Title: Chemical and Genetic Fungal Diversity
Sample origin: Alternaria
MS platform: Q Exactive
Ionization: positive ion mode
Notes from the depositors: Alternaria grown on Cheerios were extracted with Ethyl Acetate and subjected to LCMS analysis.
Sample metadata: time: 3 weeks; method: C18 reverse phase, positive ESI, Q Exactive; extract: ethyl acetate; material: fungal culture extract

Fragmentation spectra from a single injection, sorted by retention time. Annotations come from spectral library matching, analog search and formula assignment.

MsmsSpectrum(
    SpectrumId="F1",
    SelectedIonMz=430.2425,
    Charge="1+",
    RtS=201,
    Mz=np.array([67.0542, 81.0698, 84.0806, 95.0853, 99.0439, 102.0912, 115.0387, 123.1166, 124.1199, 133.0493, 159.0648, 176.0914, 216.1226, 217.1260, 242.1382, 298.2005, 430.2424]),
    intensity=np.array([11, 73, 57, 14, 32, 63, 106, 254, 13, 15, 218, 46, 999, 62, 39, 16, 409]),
    label=["", "C6H9+", "C5H10N+", "", "", "C5H12NO+", "C5H7O3+", "C9H15+", "", "", "C7H11O4+", "C7H14NO4+", "C10H18NO4+", "", "", "", "precursor"]
)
Ion formula C21H36NO8+; adduct and structure open. Likely class: Carboxylic acids and derivatives. Estimated probability 0.99.

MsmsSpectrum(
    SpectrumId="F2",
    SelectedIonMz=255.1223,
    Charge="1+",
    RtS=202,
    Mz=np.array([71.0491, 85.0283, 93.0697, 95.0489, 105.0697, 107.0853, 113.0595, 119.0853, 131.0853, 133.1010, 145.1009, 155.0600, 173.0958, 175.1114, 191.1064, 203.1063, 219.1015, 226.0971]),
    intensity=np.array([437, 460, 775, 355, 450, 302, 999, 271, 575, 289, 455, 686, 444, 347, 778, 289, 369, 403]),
    label=["C4H7O+ (C9H12O4 lost)", "C4H5O2+ (C9H14O3 lost)", "C7H9+ (C6H10O5 lost)", "C6H7O+ (C7H12O4 lost)", "C8H9+ (C5H10O5 lost)", "C8H11+ (C5H8O5 lost)", "C6H9O2+ (C7H10O3 lost)", "C9H11+ (C4H8O5 lost)", "C10H11+ (C3H8O5 lost)", "C10H13+ (C3H6O5 lost)", "C11H13+ (C2H6O5 lost)", "", "C12H13O+ (CH6O4 lost)", "C12H15O+ (CH4O4 lost)", "C12H15O2+ (CH2O2 + H2O lost)", "", "C13H15O3+ (2 H2O lost)", ""]
)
Ion C13H19O5+, likely [M+H]+ of C13H18O5; structure open. Estimated probability 0.84.
Candidates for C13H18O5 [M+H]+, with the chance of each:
CC12CCC3CCCC4CC(=O)OC(O1)C34OO2, p=19%
CC1CCC2CC(=O)OC3OC4CCC1C23OO4, p=8%
none of these, p=73%

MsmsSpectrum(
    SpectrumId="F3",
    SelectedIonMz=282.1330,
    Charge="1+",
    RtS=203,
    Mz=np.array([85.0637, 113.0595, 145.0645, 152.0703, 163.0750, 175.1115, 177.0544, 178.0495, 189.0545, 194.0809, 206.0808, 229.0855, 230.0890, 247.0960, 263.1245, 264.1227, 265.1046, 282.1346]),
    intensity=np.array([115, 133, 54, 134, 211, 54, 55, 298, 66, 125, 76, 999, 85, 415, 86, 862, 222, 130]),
    label=["C5H9O+ (C9H11NO4 lost)", "C6H9O2+ (C8H11NO3 lost)", "C10H9O+ (C4H11NO4 lost)", "C8H10NO2+ (C6H10O3 lost)", "C10H11O2+ (C4H9NO3 lost)", "C12H15O+ (C2H5NO4 lost)", "C10H9O3+ (C4H11NO2 lost)", "C9H8NO3+ (C5H12O2 lost)", "C11H9O3+ (C3H11NO2 lost)", "C10H12NO3+ (C4H8O2 lost)", "C11H12NO3+ (C3H8O2 lost)", "C14H13O3+ (2 H2O + NH3 lost)", "", "C14H15O4+ (H2O + NH3 lost)", "", "C14H18NO4+ (H2O lost)", "", "precursor"]
)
Ion formula C14H20NO5+; adduct and structure open. Estimated probability 1.00.

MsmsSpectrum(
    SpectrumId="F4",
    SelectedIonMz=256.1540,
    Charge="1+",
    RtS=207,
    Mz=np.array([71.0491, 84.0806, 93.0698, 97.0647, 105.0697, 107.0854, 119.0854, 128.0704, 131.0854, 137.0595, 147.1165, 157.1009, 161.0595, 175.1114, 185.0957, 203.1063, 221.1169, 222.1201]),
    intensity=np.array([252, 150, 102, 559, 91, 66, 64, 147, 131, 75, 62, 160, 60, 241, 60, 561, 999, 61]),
    label=["C4H7O+ (C9H15NO3 lost)", "", "C7H9+ (C6H13NO4 lost)", "C6H9O+ (C7H13NO3 lost)", "C8H9+ (C5H13NO4 lost)", "C8H11+ (C5H11NO4 lost)", "C9H11+ (C4H11NO4 lost)", "", "C10H11+ (C3H11NO4 lost)", "C8H9O2+ (C5H13NO2 lost)", "C11H15+ (C2H7NO4 lost)", "C12H13+ (CH9NO4 lost)", "C10H9O2+ (C3H13NO2 lost)", "C12H15O+ (CH7NO3 lost)", "C13H13O+ (H9NO3 lost)", "C13H15O2+ (2 H2O + NH3 lost)", "C13H17O3+ (H2O + NH3 lost)", ""]
)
Ion C13H22NO4+, likely [M+NH4]+ of C13H18O4; structure open. Estimated probability 0.96.

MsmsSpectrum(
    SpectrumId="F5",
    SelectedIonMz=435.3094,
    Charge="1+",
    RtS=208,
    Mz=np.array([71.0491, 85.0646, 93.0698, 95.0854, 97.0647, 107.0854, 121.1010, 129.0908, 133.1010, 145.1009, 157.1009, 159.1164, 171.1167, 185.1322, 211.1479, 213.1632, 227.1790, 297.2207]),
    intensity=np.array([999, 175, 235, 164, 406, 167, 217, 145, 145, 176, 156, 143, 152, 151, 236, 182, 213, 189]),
    label=["C4H7O+", "C5H9O+", "C7H9+", "C7H11+", "C6H9O+", "C8H11+", "", "C7H13O2+", "C10H13+", "C11H13+", "C12H13+", "C12H15+", "C13H15+", "C14H17+", "C16H19+", "C16H21+", "C17H23+", ""]
)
Ion formula probably C26H43O5+. Estimated probability 0.87.

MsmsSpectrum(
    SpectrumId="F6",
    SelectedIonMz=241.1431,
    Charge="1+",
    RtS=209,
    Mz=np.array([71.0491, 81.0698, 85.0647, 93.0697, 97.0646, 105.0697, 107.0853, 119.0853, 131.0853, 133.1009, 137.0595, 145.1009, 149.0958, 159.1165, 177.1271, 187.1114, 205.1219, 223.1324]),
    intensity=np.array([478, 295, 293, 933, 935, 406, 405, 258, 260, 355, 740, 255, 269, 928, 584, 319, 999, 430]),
    label=["C4H7O+ (C9H14O3 lost)", "C6H9+ (C7H12O4 lost)", "C5H9O+ (C8H12O3 lost)", "C7H9+ (C6H12O4 lost)", "C6H9O+ (C7H12O3 lost)", "C8H9+ (C5H12O4 lost)", "C8H11+ (C5H10O4 lost)", "C9H11+ (C4H10O4 lost)", "C10H11+ (C3H10O4 lost)", "C10H13+ (C3H8O4 lost)", "C8H9O2+ (C5H12O2 lost)", "C11H13+ (C2H8O4 lost)", "C10H13O+ (C3H8O3 lost)", "C12H15+ (CH6O4 lost)", "C12H17O+ (CH2O2 + H2O lost)", "C13H15O+ (3 H2O lost)", "C13H17O2+ (2 H2O lost)", "C13H19O3+ (H2O lost)"]
)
Ion formula C13H21O4+; adduct and structure open. Estimated probability 1.00.

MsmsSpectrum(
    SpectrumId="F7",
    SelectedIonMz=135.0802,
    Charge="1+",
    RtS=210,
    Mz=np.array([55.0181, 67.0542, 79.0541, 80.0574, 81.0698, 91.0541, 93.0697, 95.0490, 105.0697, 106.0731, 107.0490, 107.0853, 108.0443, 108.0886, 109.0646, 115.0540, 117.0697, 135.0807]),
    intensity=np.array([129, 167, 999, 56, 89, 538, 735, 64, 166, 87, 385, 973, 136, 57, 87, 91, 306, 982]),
    label=["C3H3O+ (C6H8 lost)", "C5H7+ (C4H4O lost)", "C6H7+ (C3H4O lost)", "", "C6H9+ (C3H2O lost)", "C7H7+ (C2H4O lost)", "C7H9+ (C2H2O lost)", "C6H7O+ (C3H4 lost)", "C8H9+ (CH2O lost)", "", "C7H7O+ (C2H4 lost)", "C8H11+ (CO lost)", "", "", "C7H9O+ (C2H2 lost)", "", "C9H9+ (H2O lost)", "precursor"]
)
Ion formula C9H11O+; adduct and structure open. Estimated probability 1.00.

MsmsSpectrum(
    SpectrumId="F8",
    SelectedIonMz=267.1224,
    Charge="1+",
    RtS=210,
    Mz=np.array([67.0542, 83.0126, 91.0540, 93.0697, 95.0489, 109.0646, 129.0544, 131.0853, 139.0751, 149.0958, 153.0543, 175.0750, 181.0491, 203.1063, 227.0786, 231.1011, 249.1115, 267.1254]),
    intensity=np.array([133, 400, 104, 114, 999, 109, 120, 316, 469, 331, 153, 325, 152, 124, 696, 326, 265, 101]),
    label=["C5H7+", "C4H3O2+ (C10H16O3 lost)", "C7H7+ (C7H12O5 lost)", "C7H9+ (C7H10O5 lost)", "C6H7O+ (C8H12O4 lost)", "C7H9O+ (C7H10O4 lost)", "C6H9O3+ (C8H10O2 lost)", "C10H11+ (C4H8O5 lost)", "C8H11O2+ (C6H8O3 lost)", "C10H13O+ (C4H6O4 lost)", "C8H9O3+ (C6H10O2 lost)", "C11H11O2+ (C3H8O3 lost)", "C9H9O4+ (C5H10O lost)", "C13H15O2+ (CH2O2 + H2O lost)", "", "C14H15O3+ (2 H2O lost)", "C14H17O4+ (H2O lost)", "precursor"]
)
Ion C14H19O5+, likely [M+H]+ of C14H18O5; structure open. Estimated probability 0.95.
Candidates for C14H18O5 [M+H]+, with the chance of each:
5-hydroxyvertinolide, CC=CC=CC(=O)CC(O)C1(C)OC(=O)C(C)=C1O, p=18%
none of these, p=82%

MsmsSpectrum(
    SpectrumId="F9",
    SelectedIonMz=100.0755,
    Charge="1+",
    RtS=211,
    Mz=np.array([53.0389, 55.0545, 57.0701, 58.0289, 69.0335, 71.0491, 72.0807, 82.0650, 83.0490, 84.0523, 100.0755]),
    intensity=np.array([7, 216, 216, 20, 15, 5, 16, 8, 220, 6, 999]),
    label=["", "C4H7+ (CH3NO lost)", "C4H9+ (HNCO lost)", "C2H4NO+ (C3H6 lost)", "C4H5O+ (CH5N lost)", "", "C4H10N+ (CO lost)", "", "C5H7O+ (NH3 lost)", "", "precursor"]
)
Ion formula C5H10NO+; adduct and structure open. Estimated probability 1.00.

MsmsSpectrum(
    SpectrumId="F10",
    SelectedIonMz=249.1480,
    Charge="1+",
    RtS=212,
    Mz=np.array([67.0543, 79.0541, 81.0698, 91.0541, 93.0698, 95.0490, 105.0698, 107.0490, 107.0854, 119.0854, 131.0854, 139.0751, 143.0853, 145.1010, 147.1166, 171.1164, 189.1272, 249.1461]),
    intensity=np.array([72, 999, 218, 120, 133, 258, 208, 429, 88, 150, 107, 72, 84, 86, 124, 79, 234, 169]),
    label=["C5H7+ (C10H14O3 lost)", "C6H7+ (C9H14O3 lost)", "C6H9+ (C9H12O3 lost)", "C7H7+ (C8H14O3 lost)", "C7H9+ (C8H12O3 lost)", "C6H7O+ (C9H14O2 lost)", "C8H9+ (C7H12O3 lost)", "C7H7O+ (C8H14O2 lost)", "C8H11+ (C7H10O3 lost)", "C9H11+ (C6H10O3 lost)", "C10H11+ (C5H10O3 lost)", "C8H11O2+ (C7H10O lost)", "C11H11+ (C4H10O3 lost)", "C11H13+ (C4H8O3 lost)", "C11H15+ (C4H6O3 lost)", "C13H15+ (C2H6O3 lost)", "C13H17O+ (C2H4O2 lost)", "precursor"]
)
Ion formula C15H21O3+; adduct and structure open. Estimated probability 1.00.

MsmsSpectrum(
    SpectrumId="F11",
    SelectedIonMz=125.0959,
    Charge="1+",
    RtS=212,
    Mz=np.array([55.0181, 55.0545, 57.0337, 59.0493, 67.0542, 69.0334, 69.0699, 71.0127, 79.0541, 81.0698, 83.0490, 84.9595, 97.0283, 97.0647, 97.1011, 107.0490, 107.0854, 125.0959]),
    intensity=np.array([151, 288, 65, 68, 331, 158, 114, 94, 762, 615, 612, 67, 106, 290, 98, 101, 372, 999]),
    label=["C3H3O+ (C5H10 lost)", "C4H7+ (C4H6O lost)", "C3H5O+ (C5H8 lost)", "C3H7O+ (C5H6 lost)", "C5H7+ (C3H6O lost)", "C4H5O+ (C4H8 lost)", "C5H9+ (C3H4O lost)", "", "C6H7+ (C2H6O lost)", "C6H9+ (C2H4O lost)", "C5H7O+ (C3H6 lost)", "", "", "C6H9O+ (C2H4 lost)", "C7H13+ (CO lost)", "", "C8H11+ (H2O lost)", "precursor"]
)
Ion formula C8H13O+; adduct and structure open. May be an in-source fragment. Estimated probability 0.99.

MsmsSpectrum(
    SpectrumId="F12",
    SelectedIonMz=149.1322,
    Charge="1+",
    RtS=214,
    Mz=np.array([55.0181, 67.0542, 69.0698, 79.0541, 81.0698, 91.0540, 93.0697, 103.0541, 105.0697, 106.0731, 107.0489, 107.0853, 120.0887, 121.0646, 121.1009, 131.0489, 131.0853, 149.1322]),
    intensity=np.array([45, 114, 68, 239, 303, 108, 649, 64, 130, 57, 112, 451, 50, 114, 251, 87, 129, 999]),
    label=["", "C5H7+ (C6H10 lost)", "C5H9+ (C6H8 lost)", "C6H7+ (C5H10 lost)", "C6H9+ (C5H8 lost)", "C7H7+ (C4H10 lost)", "C7H9+ (C4H8 lost)", "", "C8H9+ (C3H8 lost)", "", "", "C8H11+ (C3H6 lost)", "", "", "", "", "", "precursor"]
)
Ion formula C11H17+; adduct and structure open. Estimated probability 1.00.

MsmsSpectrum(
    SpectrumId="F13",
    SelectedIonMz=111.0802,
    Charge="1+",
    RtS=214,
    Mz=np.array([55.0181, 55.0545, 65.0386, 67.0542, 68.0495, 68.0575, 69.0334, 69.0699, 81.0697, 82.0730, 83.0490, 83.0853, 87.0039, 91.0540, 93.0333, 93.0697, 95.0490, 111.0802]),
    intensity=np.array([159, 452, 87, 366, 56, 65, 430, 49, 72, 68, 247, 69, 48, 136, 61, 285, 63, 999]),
    label=["C3H3O+ (C4H8 lost)", "C4H7+ (C3H4O lost)", "C5H5+ (C2H6O lost)", "C5H7+ (C2H4O lost)", "", "", "C4H5O+ (C3H6 lost)", "C5H9+ (C2H2O lost)", "C6H9+ (CH2O lost)", "", "C5H7O+ (C2H4 lost)", "C6H11+ (CO lost)", "", "", "", "C7H9+ (H2O lost)", "C6H7O+ (CH4 lost)", "precursor"]
)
Ion formula C7H11O+; adduct and structure open. Estimated probability 1.00.

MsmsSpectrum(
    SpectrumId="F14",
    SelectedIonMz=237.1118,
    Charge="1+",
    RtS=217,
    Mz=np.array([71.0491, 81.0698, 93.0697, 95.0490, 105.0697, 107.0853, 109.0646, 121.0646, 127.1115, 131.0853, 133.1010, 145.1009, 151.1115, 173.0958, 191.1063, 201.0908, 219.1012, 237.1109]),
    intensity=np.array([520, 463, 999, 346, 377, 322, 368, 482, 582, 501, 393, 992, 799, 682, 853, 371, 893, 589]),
    label=["C4H7O+ (C9H10O3 lost)", "C6H9+ (C7H8O4 lost)", "C7H9+ (C6H8O4 lost)", "C6H7O+ (C7H10O3 lost)", "C8H9+ (C5H8O4 lost)", "C8H11+ (C5H6O4 lost)", "C7H9O+ (C6H8O3 lost)", "C8H9O+ (C5H8O3 lost)", "", "C10H11+ (C3H6O4 lost)", "C10H13+ (C3H4O4 lost)", "C11H13+ (C2H4O4 lost)", "C10H15O+ (C3H2O3 lost)", "C12H13O+ (CH2O2 + H2O lost)", "C12H15O2+ (CH2O2 lost)", "C13H13O2+ (2 H2O lost)", "C13H15O3+ (H2O lost)", "precursor"]
)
Ion formula C13H17O4+; adduct and structure open. Estimated probability 1.00.

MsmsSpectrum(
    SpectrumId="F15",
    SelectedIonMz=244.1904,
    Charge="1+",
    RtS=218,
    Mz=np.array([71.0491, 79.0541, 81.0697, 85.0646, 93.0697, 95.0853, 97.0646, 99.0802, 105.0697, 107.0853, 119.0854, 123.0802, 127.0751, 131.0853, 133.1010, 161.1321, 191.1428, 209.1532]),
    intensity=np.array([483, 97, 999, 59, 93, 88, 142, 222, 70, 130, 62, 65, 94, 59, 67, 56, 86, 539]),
    label=["C4H7O+ (C9H19NO2 lost)", "C6H7+ (C7H19NO3 lost)", "C6H9+ (C7H17NO3 lost)", "C5H9O+ (C8H17NO2 lost)", "C7H9+ (C6H17NO3 lost)", "C7H11+ (C6H15NO3 lost)", "C6H9O+ (C7H17NO2 lost)", "C6H11O+ (C7H15NO2 lost)", "C8H9+ (C5H17NO3 lost)", "C8H11+ (C5H15NO3 lost)", "C9H11+ (C4H15NO3 lost)", "C8H11O+ (C5H15NO2 lost)", "C7H11O2+ (C6H15NO lost)", "C10H11+ (C3H15NO3 lost)", "C10H13+ (C3H13NO3 lost)", "C12H17+ (CH9NO3 lost)", "C13H19O+ (2 H2O + NH3 lost)", "C13H21O2+ (H2O + NH3 lost)"]
)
Ion C13H26NO3+, likely [M+NH4]+ of C13H22O3; structure open. Estimated probability 0.99.

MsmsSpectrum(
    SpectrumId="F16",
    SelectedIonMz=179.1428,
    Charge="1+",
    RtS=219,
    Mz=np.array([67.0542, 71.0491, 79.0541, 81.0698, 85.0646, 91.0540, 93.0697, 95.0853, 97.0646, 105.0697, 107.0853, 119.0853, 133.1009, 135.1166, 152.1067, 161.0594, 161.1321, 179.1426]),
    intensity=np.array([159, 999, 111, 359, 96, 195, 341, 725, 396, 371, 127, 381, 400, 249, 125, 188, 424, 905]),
    label=["C5H7+ (C7H12O lost)", "C4H7O+ (C8H12 lost)", "C6H7+ (C6H12O lost)", "C6H9+ (C6H10O lost)", "C5H9O+ (C7H10 lost)", "C7H7+ (C5H12O lost)", "C7H9+ (C5H10O lost)", "C7H11+ (C5H8O lost)", "C6H9O+ (C6H10 lost)", "C8H9+ (C4H10O lost)", "C8H11+ (C4H8O lost)", "C9H11+ (C3H8O lost)", "C10H13+ (C2H6O lost)", "C10H15+ (C2H4O lost)", "", "", "C12H17+ (H2O lost)", "precursor"]
)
Ion formula C12H19O+; adduct and structure open. Estimated probability 1.00.

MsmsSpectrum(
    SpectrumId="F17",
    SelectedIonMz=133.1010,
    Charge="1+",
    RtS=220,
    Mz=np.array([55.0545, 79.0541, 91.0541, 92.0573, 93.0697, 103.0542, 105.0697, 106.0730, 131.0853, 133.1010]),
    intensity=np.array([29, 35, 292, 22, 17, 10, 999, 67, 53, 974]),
    label=["", "", "C7H7+ (C3H6 lost)", "", "", "", "C8H9+ (C2H4 lost)", "", "", "precursor"]
)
Ion formula C10H13+; adduct and structure open. Estimated probability 1.00.

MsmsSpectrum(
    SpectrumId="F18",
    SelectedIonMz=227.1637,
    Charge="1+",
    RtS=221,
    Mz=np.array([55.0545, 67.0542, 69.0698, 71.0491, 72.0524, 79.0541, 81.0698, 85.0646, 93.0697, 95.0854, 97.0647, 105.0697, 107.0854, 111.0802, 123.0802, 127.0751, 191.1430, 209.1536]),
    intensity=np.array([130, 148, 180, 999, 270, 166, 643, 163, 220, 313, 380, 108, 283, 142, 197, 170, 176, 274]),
    label=["C4H7+ (C9H16O3 lost)", "C5H7+ (C8H16O3 lost)", "C5H9+ (C8H14O3 lost)", "C4H7O+ (C9H16O2 lost)", "", "C6H7+ (C7H16O3 lost)", "C6H9+ (C7H14O3 lost)", "C5H9O+ (C8H14O2 lost)", "C7H9+ (C6H14O3 lost)", "C7H11+ (C6H12O3 lost)", "C6H9O+ (C7H14O2 lost)", "C8H9+ (C5H14O3 lost)", "C8H11+ (C5H12O3 lost)", "C7H11O+ (C6H12O2 lost)", "C8H11O+ (C5H12O2 lost)", "C7H11O2+ (C6H12O lost)", "C13H19O+ (2 H2O lost)", "C13H21O2+ (H2O lost)"]
)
Ion formula C13H23O3+; adduct and structure open. Estimated probability 1.00.

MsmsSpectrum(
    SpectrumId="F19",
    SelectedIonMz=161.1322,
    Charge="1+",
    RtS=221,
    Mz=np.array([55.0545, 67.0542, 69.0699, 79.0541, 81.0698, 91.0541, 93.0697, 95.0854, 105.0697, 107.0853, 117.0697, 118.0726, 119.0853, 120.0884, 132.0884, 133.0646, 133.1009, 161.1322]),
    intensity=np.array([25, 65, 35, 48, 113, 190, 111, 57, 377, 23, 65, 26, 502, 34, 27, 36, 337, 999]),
    label=["C4H7+ (C8H10 lost)", "C5H7+ (C7H10 lost)", "C5H9+ (C7H8 lost)", "C6H7+ (C6H10 lost)", "C6H9+ (C6H8 lost)", "C7H7+ (C5H10 lost)", "C7H9+ (C5H8 lost)", "C7H11+ (C5H6 lost)", "C8H9+ (C4H8 lost)", "C8H11+ (C4H6 lost)", "C9H9+ (C3H8 lost)", "", "C9H11+ (C3H6 lost)", "", "", "", "C10H13+ (C2H4 lost)", "precursor"]
)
Ion formula C12H17+; adduct and structure open. Estimated probability 0.99.

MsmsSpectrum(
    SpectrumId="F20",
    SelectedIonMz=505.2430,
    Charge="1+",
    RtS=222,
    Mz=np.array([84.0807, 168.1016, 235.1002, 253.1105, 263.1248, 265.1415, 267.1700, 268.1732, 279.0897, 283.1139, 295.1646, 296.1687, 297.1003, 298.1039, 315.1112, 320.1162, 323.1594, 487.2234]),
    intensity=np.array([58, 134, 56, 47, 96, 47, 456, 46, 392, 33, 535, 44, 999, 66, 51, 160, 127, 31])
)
Unassigned.

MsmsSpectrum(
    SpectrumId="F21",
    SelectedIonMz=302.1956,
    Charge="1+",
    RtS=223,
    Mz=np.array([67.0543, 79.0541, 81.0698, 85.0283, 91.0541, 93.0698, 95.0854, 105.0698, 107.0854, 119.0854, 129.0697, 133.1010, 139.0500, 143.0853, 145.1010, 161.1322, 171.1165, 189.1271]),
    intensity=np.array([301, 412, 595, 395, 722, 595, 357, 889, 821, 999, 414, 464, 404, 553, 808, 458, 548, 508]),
    label=["C5H7+", "C6H7+", "C6H9+", "C4H5O2+", "C7H7+", "C7H9+", "C7H11+", "C8H9+ (C7H19NO5 lost)", "C8H11+ (C7H17NO5 lost)", "C9H11+ (C6H17NO5 lost)", "C10H9+ (C5H19NO5 lost)", "C10H13+ (C5H15NO5 lost)", "", "C11H11+ (C4H17NO5 lost)", "C11H13+ (C4H15NO5 lost)", "C12H17+ (C3H11NO5 lost)", "C13H15+ (C2H13NO5 lost)", "C13H17O+ (C2H11NO4 lost)"]
)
Ion formula C15H28NO5+; adduct and structure open. Estimated probability 1.00.

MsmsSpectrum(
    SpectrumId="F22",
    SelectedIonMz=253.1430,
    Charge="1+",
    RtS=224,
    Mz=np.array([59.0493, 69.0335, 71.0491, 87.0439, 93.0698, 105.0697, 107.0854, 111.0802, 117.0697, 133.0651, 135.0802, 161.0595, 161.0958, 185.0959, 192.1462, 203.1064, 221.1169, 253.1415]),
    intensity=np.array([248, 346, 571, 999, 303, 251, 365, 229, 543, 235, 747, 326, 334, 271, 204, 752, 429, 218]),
    label=["C3H7O+ (C11H14O3 lost)", "C4H5O+ (C10H16O3 lost)", "C4H7O+ (C10H14O3 lost)", "C4H7O2+ (C10H14O2 lost)", "C7H9+ (C7H12O4 lost)", "C8H9+ (C6H12O4 lost)", "C8H11+ (C6H10O4 lost)", "C7H11O+ (C7H10O3 lost)", "C9H9+ (C5H12O4 lost)", "C9H9O+ (C5H12O3 lost)", "C9H11O+ (C5H10O3 lost)", "", "C11H13O+ (C3H8O3 lost)", "C13H13O+ (CH8O3 lost)", "", "C13H15O2+ (CH6O2 lost)", "C13H17O3+ (CH4O lost)", "precursor"]
)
Ion formula C14H21O4+; adduct and structure open. Estimated probability 0.98.

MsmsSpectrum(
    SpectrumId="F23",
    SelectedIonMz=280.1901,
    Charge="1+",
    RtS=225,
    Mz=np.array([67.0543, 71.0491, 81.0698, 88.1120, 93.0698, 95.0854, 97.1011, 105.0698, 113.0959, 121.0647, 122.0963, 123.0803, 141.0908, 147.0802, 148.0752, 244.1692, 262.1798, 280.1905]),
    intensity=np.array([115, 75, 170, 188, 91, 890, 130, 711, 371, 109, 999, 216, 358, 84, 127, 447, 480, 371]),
    label=["C5H7+", "C4H7O+", "C6H9+ (C10H17NO3 lost)", "C5H14N+ (C11H12O3 lost)", "C7H9+ (C9H17NO3 lost)", "C7H11+ (C9H15NO3 lost)", "C7H13+ (C9H13NO3 lost)", "C8H9+ (C8H17NO3 lost)", "C7H13O+ (C9H13NO2 lost)", "C8H9O+ (C8H17NO2 lost)", "C8H12N+ (C8H14O3 lost)", "C8H11O+ (C8H15NO2 lost)", "C8H13O2+ (C8H13NO lost)", "C10H11O+ (C6H15NO2 lost)", "C9H10NO+ (C7H16O2 lost)", "C16H22NO+ (2 H2O lost)", "C16H24NO2+ (H2O lost)", "precursor"]
)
Ion formula C16H26NO3+; adduct and structure open. Estimated probability 1.00.

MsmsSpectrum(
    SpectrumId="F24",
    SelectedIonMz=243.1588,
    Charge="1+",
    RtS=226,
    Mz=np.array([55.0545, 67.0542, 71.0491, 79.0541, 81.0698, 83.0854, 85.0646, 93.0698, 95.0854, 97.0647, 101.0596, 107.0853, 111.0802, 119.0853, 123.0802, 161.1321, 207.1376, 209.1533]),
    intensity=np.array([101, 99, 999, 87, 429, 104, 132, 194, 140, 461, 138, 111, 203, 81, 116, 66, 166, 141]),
    label=["C4H7+ (C9H16O4 lost)", "C5H7+ (C8H16O4 lost)", "C4H7O+ (C9H16O3 lost)", "C6H7+ (C7H16O4 lost)", "C6H9+ (C7H14O4 lost)", "C6H11+ (C7H12O4 lost)", "C5H9O+ (C8H14O3 lost)", "C7H9+ (C6H14O4 lost)", "C7H11+ (C6H12O4 lost)", "C6H9O+ (C7H14O3 lost)", "C5H9O2+ (C8H14O2 lost)", "C8H11+ (C5H12O4 lost)", "C7H11O+ (C6H12O3 lost)", "C9H11+ (C4H12O4 lost)", "C8H11O+ (C5H12O3 lost)", "C12H17+ (CH6O4 lost)", "C13H19O2+ (2 H2O lost)", ""]
)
Ion formula C13H23O4+; adduct and structure open. Estimated probability 1.00.

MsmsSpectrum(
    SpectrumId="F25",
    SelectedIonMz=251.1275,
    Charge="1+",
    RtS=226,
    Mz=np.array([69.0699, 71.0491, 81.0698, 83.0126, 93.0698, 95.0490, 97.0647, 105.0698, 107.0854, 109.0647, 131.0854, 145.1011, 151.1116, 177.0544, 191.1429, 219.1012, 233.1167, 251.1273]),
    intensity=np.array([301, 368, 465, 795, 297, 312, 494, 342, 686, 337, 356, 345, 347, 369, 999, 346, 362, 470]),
    label=["C5H9+ (C9H10O4 lost)", "C4H7O+ (C10H12O3 lost)", "C6H9+ (C8H10O4 lost)", "C4H3O2+ (C10H16O2 lost)", "C7H9+ (C7H10O4 lost)", "C6H7O+ (C8H12O3 lost)", "C6H9O+ (C8H10O3 lost)", "C8H9+ (C6H10O4 lost)", "C8H11+ (C6H8O4 lost)", "C7H9O+ (C7H10O3 lost)", "C10H11+ (C4H8O4 lost)", "C11H13+ (C3H6O4 lost)", "C10H15O+ (C4H4O3 lost)", "C10H9O3+ (C4H10O lost)", "", "C13H15O3+ (CH4O lost)", "C14H17O3+ (H2O lost)", "precursor"]
)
Ion C14H19O4+, likely [M+H]+ of C14H18O4; structure open. Estimated probability 0.84.

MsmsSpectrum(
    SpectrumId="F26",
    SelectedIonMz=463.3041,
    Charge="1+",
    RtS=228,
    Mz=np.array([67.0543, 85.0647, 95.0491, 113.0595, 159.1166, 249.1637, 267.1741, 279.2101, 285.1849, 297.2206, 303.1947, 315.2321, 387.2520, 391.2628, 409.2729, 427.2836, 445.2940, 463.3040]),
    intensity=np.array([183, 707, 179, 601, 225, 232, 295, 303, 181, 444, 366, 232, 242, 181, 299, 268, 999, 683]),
    label=["C5H7+", "C5H9O+", "C6H7O+", "C6H9O2+", "C12H15+", "C19H21+", "", "", "C19H25O2+ (C8H18O4 lost)", "C21H29O+ (C6H14O5 lost)", "C19H27O3+ (C8H16O3 lost)", "C21H31O2+ (C6H12O4 lost)", "C24H35O4+ (C3H8O2 lost)", "C27H35O2+ (H8O4 lost)", "C27H37O3+ (3 H2O lost)", "C27H39O4+ (2 H2O lost)", "C27H41O5+ (H2O lost)", "precursor"]
)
Ion formula C27H43O6+; adduct and structure open. Likely class: Steroids and steroid derivatives. Estimated probability 1.00.

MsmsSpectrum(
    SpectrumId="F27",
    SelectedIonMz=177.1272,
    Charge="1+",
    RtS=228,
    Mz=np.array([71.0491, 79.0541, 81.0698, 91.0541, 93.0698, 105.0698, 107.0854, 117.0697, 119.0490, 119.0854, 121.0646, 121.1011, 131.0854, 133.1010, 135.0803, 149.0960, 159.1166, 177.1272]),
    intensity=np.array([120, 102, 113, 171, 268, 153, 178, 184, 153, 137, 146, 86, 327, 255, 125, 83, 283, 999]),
    label=["C4H7O+ (C8H10 lost)", "C6H7+ (C6H10O lost)", "C6H9+ (C6H8O lost)", "C7H7+ (C5H10O lost)", "C7H9+ (C5H8O lost)", "C8H9+ (C4H8O lost)", "C8H11+ (C4H6O lost)", "C9H9+ (C3H8O lost)", "C8H7O+ (C4H10 lost)", "C9H11+ (C3H6O lost)", "C8H9O+ (C4H8 lost)", "", "C10H11+ (C2H6O lost)", "C10H13+ (C2H4O lost)", "C9H11O+ (C3H6 lost)", "C10H13O+ (C2H4 lost)", "C12H15+ (H2O lost)", "precursor"]
)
Ion formula C12H17O+; adduct and structure open. Estimated probability 1.00.

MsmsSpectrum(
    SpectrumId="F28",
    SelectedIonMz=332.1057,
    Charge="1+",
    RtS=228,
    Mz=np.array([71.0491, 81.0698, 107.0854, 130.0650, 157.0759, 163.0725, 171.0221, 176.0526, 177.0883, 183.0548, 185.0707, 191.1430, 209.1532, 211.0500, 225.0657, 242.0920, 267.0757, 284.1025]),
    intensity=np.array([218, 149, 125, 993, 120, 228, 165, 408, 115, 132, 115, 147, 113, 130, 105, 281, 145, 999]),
    label=["C4H7O+", "C6H9+", "C8H11+", "C9H8N+", "C10H9N2+ (C6H9NO3S lost)", "", "", "C10H10NS+ (C6H8N2O3 lost)", "", "C11H7N2O+ (C5H11NO2S lost)", "C11H9N2O+ (C5H9NO2S lost)", "", "", "C12H7N2O2+ (C4H11NOS lost)", "C13H9N2O2+ (C3H9NOS lost)", "C13H12N3O2+ (C3H6OS lost)", "C15H11N2O3+ (CH7NS lost)", "C15H14N3O3+ (CH4S lost)"]
)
Ion C16H18N3O3S+, likely [M+H]+ of C16H17N3O3S; structure open. Likely class: Indoles and derivatives. Estimated probability 0.92.
Candidates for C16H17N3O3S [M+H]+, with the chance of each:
CSC1(Cc2c[nH]c3ccccc23)NC(=O)C(C(C)=O)NC1=O (in silico), p=11%
CSC1(CO)C(=O)NC(=Cc2c[nH]c3ccccc23)C(=O)N1C, p=5%
none of these, p=84%

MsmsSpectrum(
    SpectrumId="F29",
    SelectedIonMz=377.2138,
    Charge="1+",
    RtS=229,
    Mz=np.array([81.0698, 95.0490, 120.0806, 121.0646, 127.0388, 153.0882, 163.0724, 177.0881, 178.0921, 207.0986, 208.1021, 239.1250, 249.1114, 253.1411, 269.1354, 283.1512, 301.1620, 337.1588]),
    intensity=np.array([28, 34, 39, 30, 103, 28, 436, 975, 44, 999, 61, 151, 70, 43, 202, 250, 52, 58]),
    label=["C6H9+", "C6H7O+", "", "C8H9O+", "", "", "C6H7N6+", "C7H9N6+", "", "C8H11N6O+ (C6H18O5 lost)", "", "", "", "", "", "C11H19N6O3+ (C3H10O3 lost)", "C11H21N6O4+ (C3H8O2 lost)", ""]
)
[M+H]+ of C14H28N6O6; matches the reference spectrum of COCN(CO)c1nc(N(COC)COC)nc(N(COC)COC)n1. Regioisomers cannot be ruled out by MS2.
